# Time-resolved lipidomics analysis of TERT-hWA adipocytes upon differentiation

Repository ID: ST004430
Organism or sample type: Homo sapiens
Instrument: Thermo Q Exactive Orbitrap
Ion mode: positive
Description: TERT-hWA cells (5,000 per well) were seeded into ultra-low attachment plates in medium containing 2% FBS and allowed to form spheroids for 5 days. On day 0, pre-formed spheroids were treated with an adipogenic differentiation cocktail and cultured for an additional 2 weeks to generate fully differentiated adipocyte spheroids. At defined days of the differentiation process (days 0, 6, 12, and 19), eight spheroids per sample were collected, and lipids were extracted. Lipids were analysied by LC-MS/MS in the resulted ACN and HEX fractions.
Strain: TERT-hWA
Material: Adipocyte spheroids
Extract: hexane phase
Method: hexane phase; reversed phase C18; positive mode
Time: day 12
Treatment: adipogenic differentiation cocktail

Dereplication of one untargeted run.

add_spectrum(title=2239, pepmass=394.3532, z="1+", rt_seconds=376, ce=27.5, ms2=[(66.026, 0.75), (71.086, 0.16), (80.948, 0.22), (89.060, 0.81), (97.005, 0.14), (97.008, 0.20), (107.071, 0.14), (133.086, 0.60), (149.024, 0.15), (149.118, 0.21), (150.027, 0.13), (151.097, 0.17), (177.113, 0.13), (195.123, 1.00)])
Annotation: C21H48NO5+; most likely C21H44O5 as [M+NH4]+. No structure assigned. Class: Organooxygen compounds. (p = 0.91).
Possible structures for C21H44O5 [M+NH4]+ (probability): 2-[2-[2-(2-tridecoxyethoxy)ethoxy]ethoxy]ethanol, CCCCCCCCCCCCCOCCOCCOCCOCCO 0.13; 2-[2-[2-(2-tridecan-7-yloxyethoxy)ethoxy]ethoxy]ethanol, CCCCCCC(CCCCCC)OCCOCCOCCOCCO 0.06; CCCCCCCCCCCC(C)OCCOCCOCCOCCO (in silico) 0.04; none of these 0.77
Assigned peaks: 71.086 = C5H11+; 107.071 = C4H11O3+; 149.118 = C7H17O3+; 151.097 = C6H15O4+; 195.123 = C8H19O5+

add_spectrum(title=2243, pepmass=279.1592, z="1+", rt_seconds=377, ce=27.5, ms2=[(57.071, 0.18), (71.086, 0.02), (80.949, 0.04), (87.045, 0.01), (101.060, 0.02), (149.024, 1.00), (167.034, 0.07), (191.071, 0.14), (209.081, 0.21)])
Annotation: C16H23O4+; most likely C16H22O4 as [M+H]+. No structure assigned. (p = 0.97).
Possible structures for C16H22O4 [M+H]+ (probability): 2-O-pentan-2-yl 1-O-propyl benzene-1,2-dicarboxylate, CCCOC(=O)c1ccccc1C(=O)OC(C)CCC 0.06; Dibutyl phthalate, CCCCOC(=O)c1ccccc1C(=O)OCCCC 0.04; Diisobutyl phthalate, CC(C)COC(=O)c1ccccc1C(=O)OCC(C)C 0.03; none of these 0.87
Assigned peaks: 57.071 = C4H9+; 149.024 = C8H5O3+; 167.034 = C8H7O4+; 191.071 = C11H11O3+ (loss of C5H12O); 209.081 = C11H13O4+ (loss of C5H10)

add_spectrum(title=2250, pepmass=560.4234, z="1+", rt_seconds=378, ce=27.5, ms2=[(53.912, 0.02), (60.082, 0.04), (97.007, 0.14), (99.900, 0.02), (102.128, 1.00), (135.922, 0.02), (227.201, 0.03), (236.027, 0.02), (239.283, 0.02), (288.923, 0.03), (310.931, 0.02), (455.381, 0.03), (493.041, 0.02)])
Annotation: No annotation.

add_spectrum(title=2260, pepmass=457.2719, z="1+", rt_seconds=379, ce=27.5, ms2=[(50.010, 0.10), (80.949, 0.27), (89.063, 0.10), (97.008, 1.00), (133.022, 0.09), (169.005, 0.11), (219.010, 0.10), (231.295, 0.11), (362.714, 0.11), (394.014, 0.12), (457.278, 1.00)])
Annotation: Unknown.

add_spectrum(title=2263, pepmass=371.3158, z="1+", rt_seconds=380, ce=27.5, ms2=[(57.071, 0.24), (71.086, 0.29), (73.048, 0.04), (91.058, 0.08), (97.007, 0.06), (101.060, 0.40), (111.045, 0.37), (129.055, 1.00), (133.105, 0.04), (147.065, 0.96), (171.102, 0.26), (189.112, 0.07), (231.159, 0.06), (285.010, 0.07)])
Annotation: Formula C22H42O4, ion [M+H]+. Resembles Di(2-ethylhexyl) adipate (C(CCCC(=O)OCC(CC)CCCC)C(=O)OCC(CC)CCCC) but not peak for peak; possibly an isomer. Compound class: Lipids and lipid-like molecules / Fatty Acyls.
Assigned peaks: 57.071 = C4H9+; 71.086 = C5H11+; 101.060 = C5H9O2+; 111.045 = C6H7O2+; 129.055 = C6H9O3+; 147.065 = C6H11O4+

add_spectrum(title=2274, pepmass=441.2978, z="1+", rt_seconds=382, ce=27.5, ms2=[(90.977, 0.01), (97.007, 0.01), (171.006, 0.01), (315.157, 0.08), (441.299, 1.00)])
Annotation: Composition C26H42NaO4+; not identified further. Class: Benzene and substituted derivatives. (p = 0.92).
Possible structures for C26H42O4 [M+Na]+ (probability): Diisononyl phthalate, CC(C)CCCCCCOC(=O)c1ccccc1C(=O)OCCCCCCC(C)C 0.30; Bis(3,5,5-trimethylhexyl) phthalate, CC(CCOC(=O)c1ccccc1C(=O)OCCC(C)CC(C)(C)C)CC(C)(C)C 0.07; bis(2-ethylheptyl) benzene-1,2-dicarboxylate, CCCCCC(CC)COC(=O)c1ccccc1C(=O)OCC(CC)CCCCC 0.06; bis(2-methyloctyl) benzene-1,2-dicarboxylate, CCCCCCC(C)COC(=O)c1ccccc1C(=O)OCC(C)CCCCCC 0.03; CCCCCCCCCOC(=O)c1ccccc1C(=O)OCC(C)CCC(C)CC 0.03; none of these 0.51
Assigned peaks: 315.157 = C17H24NaO4+; 441.299 = C26H42NaO4+ (precursor)

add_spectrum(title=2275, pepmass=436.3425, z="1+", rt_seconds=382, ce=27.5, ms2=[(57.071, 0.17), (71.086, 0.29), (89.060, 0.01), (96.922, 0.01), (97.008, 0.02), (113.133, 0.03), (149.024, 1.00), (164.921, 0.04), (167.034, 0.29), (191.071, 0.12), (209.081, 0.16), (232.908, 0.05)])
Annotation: C26H46NO4+; most likely C26H42O4 as [M+NH4]+. No structure assigned. Class: Benzene and substituted derivatives. (p = 0.91).
Possible structures for C26H42O4 [M+NH4]+ (probability): Dinonyl phthalate, CCCCCCCCCOC(=O)c1ccccc1C(=O)OCCCCCCCCC 0.11; Octyl decyl phthalate, CCCCCCCCCCOC(=O)c1ccccc1C(=O)OCCCCCCCC 0.05; 1-O-heptyl 2-O-undecyl benzene-1,2-dicarboxylate, CCCCCCCCCCCOC(=O)c1ccccc1C(=O)OCCCCCCC 0.04; bis(2-ethylheptyl) benzene-1,2-dicarboxylate, CCCCCC(CC)COC(=O)c1ccccc1C(=O)OCC(CC)CCCCC 0.03; none of these 0.77
Assigned peaks: 57.071 = C4H9+; 71.086 = C5H11+; 149.024 = C8H5O3+; 167.034 = C8H7O4+; 191.071 = C11H11O3+; 209.081 = C11H13O4+

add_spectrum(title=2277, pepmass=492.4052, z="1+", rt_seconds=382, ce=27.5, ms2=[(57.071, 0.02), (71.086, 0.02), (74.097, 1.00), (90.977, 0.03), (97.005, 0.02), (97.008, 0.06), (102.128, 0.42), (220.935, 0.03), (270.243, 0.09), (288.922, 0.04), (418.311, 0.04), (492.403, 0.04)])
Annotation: Ion formula probably C30H54NO4+. (p = 0.51).
Assigned peaks: 270.243 = C16H32NO2+; 492.403 = C30H54NO4+ (precursor)
